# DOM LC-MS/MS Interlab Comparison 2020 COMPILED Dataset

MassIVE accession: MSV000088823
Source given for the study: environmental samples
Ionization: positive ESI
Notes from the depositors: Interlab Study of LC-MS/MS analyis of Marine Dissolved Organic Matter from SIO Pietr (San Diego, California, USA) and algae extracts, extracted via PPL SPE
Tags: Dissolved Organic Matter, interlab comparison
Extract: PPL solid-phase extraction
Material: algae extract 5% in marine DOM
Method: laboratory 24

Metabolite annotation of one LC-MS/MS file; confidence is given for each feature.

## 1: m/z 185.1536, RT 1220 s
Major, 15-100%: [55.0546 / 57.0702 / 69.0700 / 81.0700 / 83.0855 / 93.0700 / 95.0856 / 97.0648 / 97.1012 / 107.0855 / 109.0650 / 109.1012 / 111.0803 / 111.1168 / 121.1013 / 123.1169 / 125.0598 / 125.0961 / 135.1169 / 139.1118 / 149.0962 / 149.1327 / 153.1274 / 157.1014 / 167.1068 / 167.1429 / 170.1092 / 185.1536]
The ion is C11H21O2+.
Annotated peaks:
55.0546 = C4H7+
57.0702 = C4H9+
69.0700 = C5H9+
81.0700 = C6H9+
83.0855 = C6H11+
93.0700 = C7H9+
95.0856 = C7H11+
97.0648 = C6H9O+
97.1012 = C7H13+
107.0855 = C8H11+
109.1012 = C8H13+
111.0803 = C7H11O+
111.1168 = C8H15+
121.1013 = C9H13+
123.1169 = C9H15+
125.0961 = C8H13O+
135.1169 = C10H15+
139.1118 = C9H15O+
149.1327 = C11H17+
153.1274 = C10H17O+
167.1429 = C11H19O+
185.1536 = C11H21O2+ precursor

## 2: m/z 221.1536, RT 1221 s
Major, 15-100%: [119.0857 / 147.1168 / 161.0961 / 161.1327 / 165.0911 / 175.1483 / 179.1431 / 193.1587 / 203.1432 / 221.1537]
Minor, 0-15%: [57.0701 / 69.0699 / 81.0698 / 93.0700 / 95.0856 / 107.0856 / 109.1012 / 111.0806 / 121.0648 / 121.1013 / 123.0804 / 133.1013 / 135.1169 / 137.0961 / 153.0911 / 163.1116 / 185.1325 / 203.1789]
The ion is C14H21O2+.
Annotated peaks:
57.0701 = C4H9+
69.0699 = C5H9+
81.0698 = C6H9+
93.0700 = C7H9+
95.0856 = C7H11+
107.0856 = C8H11+
109.1012 = C8H13+
111.0806 = C7H11O+
119.0857 = C9H11+
121.0648 = C8H9O+
121.1013 = C9H13+
123.0804 = C8H11O+
133.1013 = C10H13+
135.1169 = C10H15+
137.0961 = C9H13O+
147.1168 = C11H15+
153.0911 = C9H13O2+
161.0961 = C11H13O+
161.1327 = C12H17+
163.1116 = C11H15O+
165.0911 = C10H13O2+
175.1483 = C13H19+
179.1431 = C12H19O+
185.1325 = C14H17+
193.1587 = C13H21O+
203.1432 = C14H19O+
221.1537 = C14H21O2+ precursor

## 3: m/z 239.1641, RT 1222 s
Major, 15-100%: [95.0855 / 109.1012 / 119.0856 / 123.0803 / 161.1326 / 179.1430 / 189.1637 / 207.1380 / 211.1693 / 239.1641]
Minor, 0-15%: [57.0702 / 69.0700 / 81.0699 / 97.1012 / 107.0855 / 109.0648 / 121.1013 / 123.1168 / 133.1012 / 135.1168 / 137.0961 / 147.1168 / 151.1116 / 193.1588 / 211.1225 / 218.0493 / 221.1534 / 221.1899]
The ion is C14H23O3+.
Annotated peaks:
57.0702 = C4H9+
69.0700 = C5H9+
81.0699 = C6H9+
95.0855 = C7H11+
97.1012 = C7H13+
107.0855 = C8H11+
109.0648 = C7H9O+
109.1012 = C8H13+
119.0856 = C9H11+
121.1013 = C9H13+
123.0803 = C8H11O+
123.1168 = C9H15+
133.1012 = C10H13+
135.1168 = C10H15+
137.0961 = C9H13O+
147.1168 = C11H15+
151.1116 = C10H15O+
161.1326 = C12H17+
179.1430 = C12H19O+
193.1588 = C13H21O+
207.1380 = C13H19O2+
211.1693 = C13H23O2+
221.1534 = C14H21O2+
239.1641 = C14H23O3+ precursor

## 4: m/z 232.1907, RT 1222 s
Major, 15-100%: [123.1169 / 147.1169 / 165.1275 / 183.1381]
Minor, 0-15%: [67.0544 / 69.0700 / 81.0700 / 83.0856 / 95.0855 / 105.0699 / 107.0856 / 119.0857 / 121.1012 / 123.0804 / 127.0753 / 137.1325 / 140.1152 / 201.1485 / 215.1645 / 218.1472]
The ion is C12H26NO3+. Likely class: Fatty Acyls.
Annotated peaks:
69.0700 = C5H9+
81.0700 = C6H9+
95.0855 = C7H11+
105.0699 = C8H9+
107.0856 = C8H11+
119.0857 = C9H11+
121.1012 = C9H13+
123.1169 = C9H15+
137.1325 = C10H17+
147.1169 = C11H15+
165.1275 = C11H17O+
183.1381 = C11H19O2+
201.1485 = C11H21O3+
215.1645 = C12H23O3+

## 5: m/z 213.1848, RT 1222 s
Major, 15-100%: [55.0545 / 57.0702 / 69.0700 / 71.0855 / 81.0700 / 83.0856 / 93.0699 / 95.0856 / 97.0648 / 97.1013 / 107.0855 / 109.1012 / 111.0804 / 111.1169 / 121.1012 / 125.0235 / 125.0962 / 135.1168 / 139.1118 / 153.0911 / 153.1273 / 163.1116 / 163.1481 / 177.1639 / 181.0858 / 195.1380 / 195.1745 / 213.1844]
The ion is C13H25O2+.
Annotated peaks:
55.0545 = C4H7+
57.0702 = C4H9+
69.0700 = C5H9+
71.0855 = C5H11+
81.0700 = C6H9+
83.0856 = C6H11+
93.0699 = C7H9+
95.0856 = C7H11+
97.0648 = C6H9O+
97.1013 = C7H13+
107.0855 = C8H11+
109.1012 = C8H13+
111.0804 = C7H11O+
111.1169 = C8H15+
125.0962 = C8H13O+
135.1168 = C10H15+
139.1118 = C9H15O+
153.1273 = C10H17O+
163.1481 = C12H19+
177.1639 = C13H21+
195.1745 = C13H23O+
213.1844 = C13H25O2+ precursor

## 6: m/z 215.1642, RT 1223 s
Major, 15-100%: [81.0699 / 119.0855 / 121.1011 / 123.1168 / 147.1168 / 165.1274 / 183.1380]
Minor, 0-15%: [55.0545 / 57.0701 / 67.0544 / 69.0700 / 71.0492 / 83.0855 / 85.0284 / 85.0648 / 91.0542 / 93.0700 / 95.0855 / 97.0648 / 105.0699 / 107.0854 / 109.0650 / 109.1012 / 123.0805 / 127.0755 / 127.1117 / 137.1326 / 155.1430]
Likely formula C12H22O3 ([M+H]+, ion C12H23O3+).
Annotated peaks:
55.0545 = C4H7+
67.0544 = C5H7+
69.0700 = C5H9+
81.0699 = C6H9+
83.0855 = C6H11+
91.0542 = C7H7+
93.0700 = C7H9+
95.0855 = C7H11+
97.0648 = C6H9O+
105.0699 = C8H9+
107.0854 = C8H11+
109.0650 = C7H9O+
119.0855 = C9H11+
121.1011 = C9H13+
123.1168 = C9H15+
127.0755 = C7H11O2+
137.1326 = C10H17+
147.1168 = C11H15+
165.1274 = C11H17O+
183.1380 = C11H19O2+

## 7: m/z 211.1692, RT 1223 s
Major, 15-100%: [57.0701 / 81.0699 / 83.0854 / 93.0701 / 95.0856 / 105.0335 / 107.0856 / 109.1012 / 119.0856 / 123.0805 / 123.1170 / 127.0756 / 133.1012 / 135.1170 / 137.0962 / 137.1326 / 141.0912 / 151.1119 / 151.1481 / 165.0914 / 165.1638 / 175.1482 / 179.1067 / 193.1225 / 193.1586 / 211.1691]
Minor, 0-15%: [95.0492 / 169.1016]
The ion is C13H23O2+. May be an in-source fragment of 3.
Annotated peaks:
57.0701 = C4H9+
81.0699 = C6H9+
83.0854 = C6H11+
93.0701 = C7H9+
95.0492 = C6H7O+
95.0856 = C7H11+
107.0856 = C8H11+
109.1012 = C8H13+
123.0805 = C8H11O+
123.1170 = C9H15+
127.0756 = C7H11O2+
133.1012 = C10H13+
135.1170 = C10H15+
137.0962 = C9H13O+
137.1326 = C10H17+
141.0912 = C8H13O2+
151.1119 = C10H15O+
151.1481 = C11H19+
165.1638 = C12H21+
175.1482 = C13H19+
193.1586 = C13H21O+
211.1691 = C13H23O2+ precursor

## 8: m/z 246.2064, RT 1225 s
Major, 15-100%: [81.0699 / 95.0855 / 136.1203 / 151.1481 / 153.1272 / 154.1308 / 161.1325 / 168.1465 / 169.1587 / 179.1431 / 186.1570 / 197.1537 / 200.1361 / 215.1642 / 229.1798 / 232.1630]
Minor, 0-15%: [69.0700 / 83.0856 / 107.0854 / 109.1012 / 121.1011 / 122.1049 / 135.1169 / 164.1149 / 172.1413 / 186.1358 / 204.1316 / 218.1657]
Likely formula C13H24O3 ([M+NH4]+, ion C13H28NO3+).
Annotated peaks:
69.0700 = C5H9+
81.0699 = C6H9+
83.0856 = C6H11+
95.0855 = C7H11+
107.0854 = C8H11+
109.1012 = C8H13+
121.1011 = C9H13+
135.1169 = C10H15+
151.1481 = C11H19+
153.1272 = C10H17O+
161.1325 = C12H17+
169.1587 = C11H21O+
179.1431 = C12H19O+
197.1537 = C12H21O2+
215.1642 = C12H23O3+
229.1798 = C13H25O3+
